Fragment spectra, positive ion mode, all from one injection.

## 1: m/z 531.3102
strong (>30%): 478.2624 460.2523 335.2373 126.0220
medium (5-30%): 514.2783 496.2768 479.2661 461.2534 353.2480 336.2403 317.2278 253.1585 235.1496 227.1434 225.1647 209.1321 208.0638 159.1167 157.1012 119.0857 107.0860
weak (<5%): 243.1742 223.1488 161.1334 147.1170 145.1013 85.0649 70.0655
Ion C26H47N2O7S+, likely [M+NH4]+ of C26H43NO7S; structure open. It comes off at 243 s.
Structure candidates for C26H43NO7S [M+NH4]+, most likely first: 44% 7-oxo-taurodeoxycholate, CC(CCC(=O)NCCS(=O)(=O)O)C1CCC2C3C(=O)CC4CC(O)CCC4(C)C3CC(O)C12C; 56% none of these
Peak assignments: m/z 70.0655 C4H8N+; m/z 85.0649 C5H9O+; m/z 107.0860 C8H11+; m/z 119.0857 C9H11+; m/z 126.0220 C2H8NO3S+; m/z 145.1013 C11H13+; m/z 147.1170 C11H15+; m/z 157.1012 C12H13+; m/z 159.1167 C12H15+; m/z 161.1334 C12H17+; m/z 208.0638 C7H14NO4S+; m/z 225.1647 C17H21+; m/z 227.1434 C16H19O+; m/z 235.1496 C18H19+; m/z 243.1742 C17H23O+; m/z 460.2523 C26H38NO4S+ (loss of H9NO3); m/z 478.2624 C26H40NO5S+ (loss of 2 H2O + NH3)

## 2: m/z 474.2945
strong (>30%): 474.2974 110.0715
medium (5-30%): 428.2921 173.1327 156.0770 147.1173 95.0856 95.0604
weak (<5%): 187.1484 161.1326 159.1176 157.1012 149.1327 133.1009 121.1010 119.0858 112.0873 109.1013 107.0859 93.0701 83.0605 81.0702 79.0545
The ion is C26H40N3O5+. It comes off at 240 s.
Peak assignments: m/z 79.0545 C6H7+; m/z 81.0702 C6H9+; m/z 83.0605 C4H7N2+; m/z 93.0701 C7H9+; m/z 95.0604 C5H7N2+; m/z 95.0856 C7H11+; m/z 107.0859 C8H11+; m/z 109.1013 C8H13+; m/z 110.0715 C5H8N3+; m/z 112.0873 C5H10N3+; m/z 119.0858 C9H11+; m/z 121.1010 C9H13+; m/z 133.1009 C10H13+; m/z 147.1173 C11H15+; m/z 149.1327 C11H17+; m/z 156.0770 C6H10N3O2+; m/z 157.1012 C12H13+; m/z 159.1176 C12H15+; m/z 161.1326 C12H17+; m/z 173.1327 C13H17+; m/z 187.1484 C14H19+; m/z 428.2921 C25H38N3O3+ (loss of CH2O2); m/z 474.2974 C26H40N3O5+ (precursor)

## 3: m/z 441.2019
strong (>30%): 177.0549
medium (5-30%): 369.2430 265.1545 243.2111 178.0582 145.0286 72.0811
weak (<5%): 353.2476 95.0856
Tentative: Diferuloyl putrescine (C24H28N2O6, [M+H]+), COc1cc(C=CC(=O)NCCCCNC(=O)C=Cc2ccc(O)c(OC)c2)ccc1O, or a close isomer. It comes off at 249 s.
Peak assignments: m/z 145.0286 C9H5O2+; m/z 177.0549 C10H9O3+; m/z 265.1545 C14H21N2O3+ (loss of C10H8O3)

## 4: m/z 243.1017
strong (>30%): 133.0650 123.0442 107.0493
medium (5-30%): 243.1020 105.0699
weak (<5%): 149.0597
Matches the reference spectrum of Equol. Formula C15H14O3, ion [M+H]+, structure O1CC(c2ccc(O)cc2)Cc2ccc(O)cc21. No standard was run, so an isomer is possible. It comes off at 247 s.
Peak assignments: m/z 105.0699 C8H9+ (loss of C7H6O3); m/z 107.0493 C7H7O+ hydroxybenzyl; m/z 123.0442 C7H7O2+ (loss of C8H8O); m/z 133.0650 C9H9O+ (loss of C6H6O2); m/z 149.0597 C9H9O2+ (*C1COc2cc(O)ccc2C1); m/z 243.1020 C15H15O3+ (precursor)

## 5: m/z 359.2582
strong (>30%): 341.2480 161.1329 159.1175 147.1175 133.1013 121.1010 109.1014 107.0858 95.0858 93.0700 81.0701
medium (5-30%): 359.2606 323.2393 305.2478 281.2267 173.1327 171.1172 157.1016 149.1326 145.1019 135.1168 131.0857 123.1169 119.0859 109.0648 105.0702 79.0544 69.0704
Level 3: related to the [M+H-H2O]+ ion of Deoxycholic acid, CC(CCC(=O)O)C1CCC2C3CCC4CC(O)CCC4(C)C3CC(O)C12C, with -CH4 (-16.0313 Da). That gives C23H35O3+. Treat the relationship as a lead only. It comes off at 248 s.
Peak assignments: m/z 69.0704 C5H9+; m/z 79.0544 C6H7+; m/z 81.0701 C6H9+; m/z 93.0700 C7H9+; m/z 95.0858 C7H11+; m/z 105.0702 C8H9+; m/z 107.0858 C8H11+; m/z 109.1014 C8H13+; m/z 119.0859 C9H11+; m/z 121.1010 C9H13+; m/z 123.1169 C9H15+; m/z 131.0857 C10H11+; m/z 133.1013 C10H13+; m/z 135.1168 C10H15+; m/z 145.1019 C11H13+; m/z 147.1175 C11H15+; m/z 149.1326 C11H17+; m/z 157.1016 C12H13+; m/z 159.1175 C12H15+; m/z 161.1329 C12H17+ (loss of C11H18O3); m/z 171.1172 C13H15+ (loss of C10H20O3); m/z 173.1327 C13H17+ (loss of C10H18O3); m/z 341.2480 C23H33O2+ (loss of H2O); m/z 359.2606 C23H35O3+ (precursor)

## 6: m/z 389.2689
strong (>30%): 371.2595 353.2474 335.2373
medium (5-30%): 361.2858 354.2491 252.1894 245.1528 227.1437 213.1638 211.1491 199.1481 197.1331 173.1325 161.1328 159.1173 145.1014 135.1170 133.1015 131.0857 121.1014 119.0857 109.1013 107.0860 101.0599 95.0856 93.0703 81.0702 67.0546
The ion is C24H37O4+. Likely class: Steroids and steroid derivatives. May be an in-source fragment. It comes off at 251 s.
Peak assignments: m/z 67.0546 C5H7+; m/z 81.0702 C6H9+; m/z 93.0703 C7H9+; m/z 95.0856 C7H11+; m/z 101.0599 C5H9O2+; m/z 107.0860 C8H11+; m/z 109.1013 C8H13+; m/z 119.0857 C9H11+; m/z 121.1014 C9H13+; m/z 131.0857 C10H11+; m/z 133.1015 C10H13+; m/z 135.1170 C10H15+; m/z 145.1014 C11H13+; m/z 159.1173 C12H15+; m/z 161.1328 C12H17+; m/z 173.1325 C13H17+; m/z 197.1331 C15H17+ (loss of C9H20O4); m/z 199.1481 C15H19+ (loss of C9H18O4); m/z 211.1491 C16H19+ (loss of C8H18O4); m/z 213.1638 C16H21+ (loss of C8H16O4); m/z 227.1437 C16H19O+ (loss of C8H18O3); m/z 245.1528 C16H21O2+ (loss of C8H16O2); m/z 335.2373 C24H31O+ (loss of 3 H2O); m/z 353.2474 C24H33O2+ (loss of 2 H2O); m/z 371.2595 C24H35O3+ (loss of H2O)

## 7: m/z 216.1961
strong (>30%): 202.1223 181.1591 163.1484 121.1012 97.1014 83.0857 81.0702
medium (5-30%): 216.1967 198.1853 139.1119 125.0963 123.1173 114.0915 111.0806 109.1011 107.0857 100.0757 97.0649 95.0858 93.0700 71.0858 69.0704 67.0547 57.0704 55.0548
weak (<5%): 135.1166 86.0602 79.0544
The ion is C12H26NO2+. Likely class: Fatty Acyls. It comes off at 240 s.
Peak assignments: m/z 55.0548 C4H7+ (loss of C8H19NO2); m/z 57.0704 C4H9+ (loss of C8H17NO2); m/z 67.0547 C5H7+ (loss of C7H19NO2); m/z 69.0704 C5H9+ (loss of C7H17NO2); m/z 71.0858 C5H11+ (loss of C7H15NO2); m/z 79.0544 C6H7+ (loss of C6H19NO2); m/z 81.0702 C6H9+ (loss of C6H17NO2); m/z 83.0857 C6H11+ (loss of C6H15NO2); m/z 86.0602 C4H8NO+ (loss of C8H18O); m/z 93.0700 C7H9+ (loss of C5H17NO2); m/z 95.0858 C7H11+ (loss of C5H15NO2); m/z 97.0649 C6H9O+ (loss of C6H17NO); m/z 97.1014 C7H13+ (loss of C5H13NO2); m/z 100.0757 C5H10NO+ (loss of C7H16O); m/z 107.0857 C8H11+ (loss of C4H15NO2); m/z 109.1011 C8H13+ (loss of C4H13NO2); m/z 111.0806 C7H11O+ (loss of C5H15NO); m/z 114.0915 C6H12NO+ (loss of C6H14O); m/z 121.1012 C9H13+ (loss of C3H13NO2); m/z 123.1173 C9H15+ (loss of C3H11NO2); m/z 135.1166 C10H15+ (loss of C2H11NO2); m/z 139.1119 C9H15O+ (loss of C3H11NO); m/z 163.1484 C12H19+ (loss of 2 H2O + NH3); m/z 181.1591 C12H21O+ (loss of H2O + NH3); m/z 198.1853 C12H24NO+ (loss of H2O); m/z 216.1967 C12H26NO2+ (precursor)

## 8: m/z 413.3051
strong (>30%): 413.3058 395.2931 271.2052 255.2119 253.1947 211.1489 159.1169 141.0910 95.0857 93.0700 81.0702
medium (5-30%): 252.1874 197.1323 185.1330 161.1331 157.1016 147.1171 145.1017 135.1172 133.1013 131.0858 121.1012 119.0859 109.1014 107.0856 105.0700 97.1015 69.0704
The ion is C27H41O3+. Likely class: Steroids and steroid derivatives. It comes off at 246 s.
Peak assignments: m/z 69.0704 C5H9+; m/z 81.0702 C6H9+; m/z 93.0700 C7H9+; m/z 95.0857 C7H11+; m/z 97.1015 C7H13+; m/z 105.0700 C8H9+; m/z 107.0856 C8H11+; m/z 109.1014 C8H13+; m/z 119.0859 C9H11+; m/z 121.1012 C9H13+; m/z 131.0858 C10H11+; m/z 133.1013 C10H13+; m/z 135.1172 C10H15+; m/z 141.0910 C8H13O2+; m/z 145.1017 C11H13+; m/z 147.1171 C11H15+; m/z 157.1016 C12H13+; m/z 159.1169 C12H15+; m/z 161.1331 C12H17+; m/z 185.1330 C14H17+; m/z 197.1323 C15H17+; m/z 211.1489 C16H19+; m/z 252.1874 C19H24+•; m/z 253.1947 C19H25+ (loss of C8H16O3); m/z 255.2119 C19H27+ (loss of C8H14O3); m/z 271.2052 C19H27O+ (loss of C8H14O2); m/z 395.2931 C27H39O2+ (loss of H2O); m/z 413.3058 C27H41O3+ (precursor)

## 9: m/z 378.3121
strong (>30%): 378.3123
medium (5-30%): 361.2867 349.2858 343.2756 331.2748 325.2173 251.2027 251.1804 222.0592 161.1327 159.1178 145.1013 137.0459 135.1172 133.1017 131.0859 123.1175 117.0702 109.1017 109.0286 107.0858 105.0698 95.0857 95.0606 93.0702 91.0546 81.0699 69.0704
Tentative composition C22H40N3O2+. It comes off at 248 s.
Peak assignments: m/z 69.0704 C5H9+; m/z 81.0699 C6H9+; m/z 91.0546 C7H7+; m/z 93.0702 C7H9+; m/z 95.0606 C5H7N2+; m/z 95.0857 C7H11+; m/z 105.0698 C8H9+; m/z 107.0858 C8H11+; m/z 109.0286 C6H5O2+; m/z 109.1017 C8H13+; m/z 117.0702 C9H9+; m/z 123.1175 C9H15+; m/z 131.0859 C10H11+; m/z 133.1017 C10H13+; m/z 135.1172 C10H15+; m/z 145.1013 C11H13+; m/z 159.1178 C12H15+; m/z 161.1327 C12H17+; m/z 331.2748 C21H35N2O+ (loss of CH5NO); m/z 343.2756 C22H35N2O+ (loss of H2O + NH3); m/z 349.2858 C21H37N2O2+ (loss of CH3N); m/z 361.2867 C22H37N2O2+ (loss of NH3); m/z 378.3123 C22H40N3O2+ (precursor)

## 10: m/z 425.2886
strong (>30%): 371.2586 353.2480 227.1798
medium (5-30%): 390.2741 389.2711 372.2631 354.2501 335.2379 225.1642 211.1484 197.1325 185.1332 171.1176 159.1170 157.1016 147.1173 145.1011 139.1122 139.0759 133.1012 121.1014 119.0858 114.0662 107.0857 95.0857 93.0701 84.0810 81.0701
Ion C24H41O6+, likely [M+H]+ of C24H40O6; structure open. Likely class: Steroids and steroid derivatives. It comes off at 250 s.
Structure candidates for C24H40O6 [M+H]+, most likely first: 17% CC(CCC(=O)O)C1CCC2C3C(O)C(O)C4CC(O)CCC4(C)C3CC(O)C12C; 12% CC(CCC(=O)O)C1(O)CCC2C3C(O)CC4CC(O)CCC4(C)C3CC(O)C21C; 8% CC(CCC(=O)O)C1C(O)CC2C3C(O)CC4CC(O)CCC4(C)C3CC(O)C21C; 8% 1beta-Hydroxycholic acid, CC(CCC(=O)O)C1CCC2C3C(O)CC4CC(O)CC(O)C4(C)C3CC(O)C12C; 55% none of these
Peak assignments: m/z 81.0701 C6H9+; m/z 93.0701 C7H9+; m/z 95.0857 C7H11+; m/z 107.0857 C8H11+; m/z 119.0858 C9H11+; m/z 121.1014 C9H13+; m/z 133.1012 C10H13+; m/z 139.0759 C8H11O2+; m/z 139.1122 C9H15O+; m/z 145.1011 C11H13+; m/z 147.1173 C11H15+; m/z 157.1016 C12H13+; m/z 159.1170 C12H15+; m/z 171.1176 C13H15+; m/z 185.1332 C14H17+; m/z 197.1325 C15H17+; m/z 211.1484 C16H19+; m/z 225.1642 C17H21+; m/z 227.1798 C17H23+ (loss of C7H18O6); m/z 335.2379 C24H31O+ (loss of H10O5); m/z 353.2480 C24H33O2+ (loss of H8O4); m/z 371.2586 C24H35O3+ (loss of 3 H2O); m/z 389.2711 C24H37O4+ (loss of 2 H2O)

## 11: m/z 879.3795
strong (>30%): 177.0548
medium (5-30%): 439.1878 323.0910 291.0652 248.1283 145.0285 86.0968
Unassigned. It comes off at 247 s.

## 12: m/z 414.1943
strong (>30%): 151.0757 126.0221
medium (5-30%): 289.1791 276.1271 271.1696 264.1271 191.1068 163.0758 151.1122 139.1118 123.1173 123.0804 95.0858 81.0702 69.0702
Ion C20H32NO6S+, likely [M+H]+ of C20H31NO6S; structure open. Likely class: Benzopyrans. It comes off at 237 s.
Structure candidates for C20H31NO6S [M+H]+, most likely first: 21% Cc1c(O)cc2c(c1C)OC(C)(CCCC(C)C(=O)NCCS(=O)(=O)O)CC2 (in silico); 79% none of these
Peak assignments: m/z 69.0702 C5H9+; m/z 81.0702 C6H9+; m/z 95.0858 C7H11+; m/z 123.0804 C8H11O+; m/z 123.1173 C9H15+; m/z 126.0221 C2H8NO3S+; m/z 139.1118 C9H15O+; m/z 151.0757 C9H11O2+; m/z 151.1122 C10H15O+; m/z 163.0758 C10H11O2+; m/z 191.1068 C12H15O2+; m/z 264.1271 C11H22NO4S+ (loss of C9H10O2); m/z 271.1696 C18H23O2+ (loss of C2H9NO4S); m/z 276.1271 C12H22NO4S+ (loss of C8H10O2); m/z 289.1791 C18H25O3+ (loss of C2H7NO3S)

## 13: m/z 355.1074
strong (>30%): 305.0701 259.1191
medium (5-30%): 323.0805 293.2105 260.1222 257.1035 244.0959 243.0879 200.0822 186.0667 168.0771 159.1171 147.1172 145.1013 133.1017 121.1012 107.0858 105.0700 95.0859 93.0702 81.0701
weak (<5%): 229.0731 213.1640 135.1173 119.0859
Ion C14H19N4O5S+, likely [M+H]+ of C14H18N4O5S; structure open. It comes off at 244 s.
Peak assignments: m/z 81.0701 C6H9+; m/z 93.0702 C7H9+; m/z 95.0859 C7H11+; m/z 105.0700 C8H9+; m/z 107.0858 C8H11+; m/z 119.0859 C9H11+; m/z 121.1012 C9H13+; m/z 133.1017 C10H13+; m/z 135.1173 C10H15+; m/z 145.1013 C11H13+; m/z 147.1172 C11H15+; m/z 159.1171 C12H15+ (loss of C2H4N4O5S); m/z 168.0771 C7H10N3O2+ (loss of C7H9NO3S); m/z 186.0667 C10H8N3O+ (loss of C4H11NO4S); m/z 200.0822 C11H10N3O+ (loss of C3H9NO4S); m/z 243.0879 C12H11N4O2+ (loss of C2H8O3S); m/z 244.0959 C12H12N4O2+•; m/z 257.1035 C13H13N4O2+ (loss of CH6O3S); m/z 259.1191 C13H15N4O2+ (loss of CH4O3S); m/z 305.0701 C13H13N4O3S+ (loss of CH6O2); m/z 323.0805 C13H15N4O4S+ (loss of CH4O)

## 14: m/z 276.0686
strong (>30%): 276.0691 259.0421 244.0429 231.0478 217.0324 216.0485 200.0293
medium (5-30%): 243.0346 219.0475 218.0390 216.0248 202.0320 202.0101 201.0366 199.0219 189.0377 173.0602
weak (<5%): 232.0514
The ion is C14H14NO3S+. It comes off at 250 s.
Peak assignments: m/z 173.0602 C11H9O2+ (loss of C3H5NOS); m/z 189.0377 C11H9OS+ (loss of C3H5NO2); m/z 199.0219 C12H7OS+ (loss of C2H7NO2); m/z 200.0293 C12H8OS+•; m/z 201.0366 C12H9OS+ (loss of C2H5NO2); m/z 202.0320 C11H8NOS+ (loss of C3H6O2); m/z 216.0248 C12H8O2S+•; m/z 216.0485 C12H10NOS+ (loss of C2H4O2); m/z 217.0324 C12H9O2S+ (loss of C2H5NO); m/z 218.0390 C12H10O2S+•; m/z 219.0475 C12H11O2S+ (loss of C2H3NO); m/z 231.0478 C13H11O2S+ (loss of CH3NO); m/z 244.0429 C13H10NO2S+ (loss of CH4O); m/z 259.0421 C14H11O3S+ (loss of NH3); m/z 276.0691 C14H14NO3S+ (precursor)

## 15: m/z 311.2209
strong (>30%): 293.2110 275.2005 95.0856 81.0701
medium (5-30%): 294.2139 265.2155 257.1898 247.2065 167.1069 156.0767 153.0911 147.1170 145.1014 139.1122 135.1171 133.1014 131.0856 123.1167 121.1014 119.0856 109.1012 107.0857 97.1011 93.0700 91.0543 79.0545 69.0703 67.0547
The ion is C18H31O4+. It comes off at 255 s.
Peak assignments: m/z 67.0547 C5H7+; m/z 69.0703 C5H9+; m/z 79.0545 C6H7+; m/z 81.0701 C6H9+; m/z 91.0543 C7H7+; m/z 93.0700 C7H9+; m/z 95.0856 C7H11+; m/z 97.1011 C7H13+; m/z 107.0857 C8H11+; m/z 109.1012 C8H13+; m/z 119.0856 C9H11+ (loss of C9H20O4); m/z 121.1014 C9H13+ (loss of C9H18O4); m/z 123.1167 C9H15+ (loss of C9H16O4); m/z 131.0856 C10H11+ (loss of C8H20O4); m/z 133.1014 C10H13+ (loss of C8H18O4); m/z 135.1171 C10H15+ (loss of C8H16O4); m/z 139.1122 C9H15O+ (loss of C9H16O3); m/z 145.1014 C11H13+ (loss of C7H18O4); m/z 147.1170 C11H15+ (loss of C7H16O4); m/z 153.0911 C9H13O2+ (loss of C9H18O2); m/z 167.1069 C10H15O2+ (loss of C8H16O2); m/z 247.2065 C17H27O+ (loss of CH2O2 + H2O); m/z 257.1898 C18H25O+ (loss of 3 H2O); m/z 265.2155 C17H29O2+ (loss of CH2O2); m/z 275.2005 C18H27O2+ (loss of 2 H2O); m/z 293.2110 C18H29O3+ (loss of H2O)

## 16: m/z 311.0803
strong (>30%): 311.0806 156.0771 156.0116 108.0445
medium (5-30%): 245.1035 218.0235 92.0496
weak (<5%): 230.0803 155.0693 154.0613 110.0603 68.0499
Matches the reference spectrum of Sulfadimethoxine. Formula C12H14N4O4S, ion [M+H]+, structure COc1cc(NS(=O)(=O)c2ccc(N)cc2)nc(OC)n1. Ambiguous: Sulfadoxine (COc1ncnc(NS(=O)(=O)c2ccc(N)cc2)c1OC) fits too. It comes off at 245 s.
Peak assignments: m/z 92.0496 C6H6N+; m/z 108.0445 C6H6NO+; m/z 110.0603 C6H8NO+; m/z 154.0613 C6H8N3O2+ (loss of C6H7NO2S); m/z 156.0116 C6H6NO2S+ (loss of C6H9N3O2); m/z 156.0771 C6H10N3O2+ (loss of C6H5NO2S); m/z 218.0235 C6H8N3O4S+ (loss of C6H7N); m/z 245.1035 C12H13N4O2+ (loss of H2O2S); m/z 311.0806 C12H15N4O4S+ (precursor)

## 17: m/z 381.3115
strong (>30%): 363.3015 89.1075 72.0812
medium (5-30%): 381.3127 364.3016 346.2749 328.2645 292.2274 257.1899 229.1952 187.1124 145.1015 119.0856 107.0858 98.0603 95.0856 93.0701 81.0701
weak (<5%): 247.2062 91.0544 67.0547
Ion C22H41N2O3+, likely [M+H]+ of C22H40N2O3; structure open. It comes off at 247 s.
Structure candidates for C22H40N2O3 [M+H]+, most likely first: 11% CCCCCC(O)C=CC1CCC(=O)C1CCCCC(=O)NCCCCN (in silico); 89% none of these
Peak assignments: m/z 67.0547 C5H7+; m/z 72.0812 C4H10N+; m/z 81.0701 C6H9+; m/z 89.1075 C4H13N2+; m/z 91.0544 C7H7+; m/z 93.0701 C7H9+; m/z 95.0856 C7H11+; m/z 98.0603 C5H8NO+; m/z 107.0858 C8H11+; m/z 119.0856 C9H11+; m/z 145.1015 C11H13+; m/z 187.1124 C13H15O+ (loss of C9H26N2O2); m/z 247.2062 C17H27O+ (loss of C5H14N2O2); m/z 292.2274 C18H30NO2+ (loss of C4H11NO); m/z 328.2645 C22H34NO+ (loss of 2 H2O + NH3); m/z 346.2749 C22H36NO2+ (loss of H2O + NH3); m/z 363.3015 C22H39N2O2+ (loss of H2O); m/z 381.3127 C22H41N2O3+ (precursor)

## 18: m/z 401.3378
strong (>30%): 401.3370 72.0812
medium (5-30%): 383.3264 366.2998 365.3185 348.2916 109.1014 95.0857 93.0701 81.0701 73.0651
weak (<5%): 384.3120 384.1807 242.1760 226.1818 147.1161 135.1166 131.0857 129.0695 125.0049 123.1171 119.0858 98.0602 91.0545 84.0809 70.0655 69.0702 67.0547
Ion C22H45N2O4+, likely [M+H]+ of C22H44N2O4; structure open. It comes off at 253 s.
Peak assignments: m/z 67.0547 C5H7+; m/z 69.0702 C5H9+; m/z 70.0655 C4H8N+; m/z 72.0812 C4H10N+; m/z 73.0651 C4H9O+; m/z 81.0701 C6H9+; m/z 84.0809 C5H10N+; m/z 91.0545 C7H7+; m/z 93.0701 C7H9+; m/z 95.0857 C7H11+; m/z 98.0602 C5H8NO+; m/z 109.1014 C8H13+; m/z 119.0858 C9H11+; m/z 123.1171 C9H15+; m/z 129.0695 C10H9+; m/z 131.0857 C10H11+; m/z 135.1166 C10H15+; m/z 147.1161 C11H15+; m/z 242.1760 C13H24NO3+ (loss of C9H21NO); m/z 348.2916 C22H38NO2+ (loss of 2 H2O + NH3); m/z 365.3185 C22H41N2O2+ (loss of 2 H2O); m/z 366.2998 C22H40NO3+ (loss of H2O + NH3); m/z 383.3264 C22H43N2O3+ (loss of H2O); m/z 384.3120 C22H42NO4+ (loss of NH3); m/z 401.3370 C22H45N2O4+ (precursor)

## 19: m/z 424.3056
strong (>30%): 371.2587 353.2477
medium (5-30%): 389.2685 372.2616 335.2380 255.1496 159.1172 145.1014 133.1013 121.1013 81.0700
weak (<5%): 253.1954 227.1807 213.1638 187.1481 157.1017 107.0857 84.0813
The ion is C24H42NO5+. It comes off at 251 s.
Peak assignments: m/z 81.0700 C6H9+; m/z 107.0857 C8H11+; m/z 121.1013 C9H13+; m/z 133.1013 C10H13+; m/z 145.1014 C11H13+; m/z 157.1017 C12H13+; m/z 159.1172 C12H15+; m/z 187.1481 C14H19+; m/z 213.1638 C16H21+; m/z 227.1807 C17H23+ (loss of C7H19NO5); m/z 335.2380 C24H31O+ (loss of H11NO4); m/z 353.2477 C24H33O2+ (loss of H9NO3); m/z 371.2587 C24H35O3+ (loss of 2 H2O + NH3); m/z 389.2685 C24H37O4+ (loss of H2O + NH3)

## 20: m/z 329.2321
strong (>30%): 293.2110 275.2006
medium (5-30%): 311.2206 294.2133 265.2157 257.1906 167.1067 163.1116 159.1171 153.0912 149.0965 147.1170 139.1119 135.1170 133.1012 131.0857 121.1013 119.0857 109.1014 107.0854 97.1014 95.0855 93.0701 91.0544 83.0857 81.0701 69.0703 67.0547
The ion is C18H33O5+. It comes off at 255 s.
Peak assignments: m/z 67.0547 C5H7+; m/z 69.0703 C5H9+; m/z 81.0701 C6H9+; m/z 83.0857 C6H11+; m/z 91.0544 C7H7+; m/z 93.0701 C7H9+; m/z 95.0855 C7H11+; m/z 97.1014 C7H13+; m/z 107.0854 C8H11+; m/z 109.1014 C8H13+; m/z 119.0857 C9H11+; m/z 121.1013 C9H13+; m/z 131.0857 C10H11+ (loss of C8H22O5); m/z 133.1012 C10H13+ (loss of C8H20O5); m/z 135.1170 C10H15+ (loss of C8H18O5); m/z 139.1119 C9H15O+ (loss of C9H18O4); m/z 147.1170 C11H15+ (loss of C7H18O5); m/z 149.0965 C10H13O+ (loss of C8H20O4); m/z 153.0912 C9H13O2+ (loss of C9H20O3); m/z 159.1171 C12H15+ (loss of C6H18O5); m/z 163.1116 C11H15O+ (loss of C7H18O4); m/z 167.1067 C10H15O2+ (loss of C8H18O3); m/z 257.1906 C18H25O+ (loss of H8O4); m/z 265.2157 C17H29O2+ (loss of CH2O2 + H2O); m/z 275.2006 C18H27O2+ (loss of 3 H2O); m/z 293.2110 C18H29O3+ (loss of 2 H2O); m/z 311.2206 C18H31O4+ (loss of H2O)
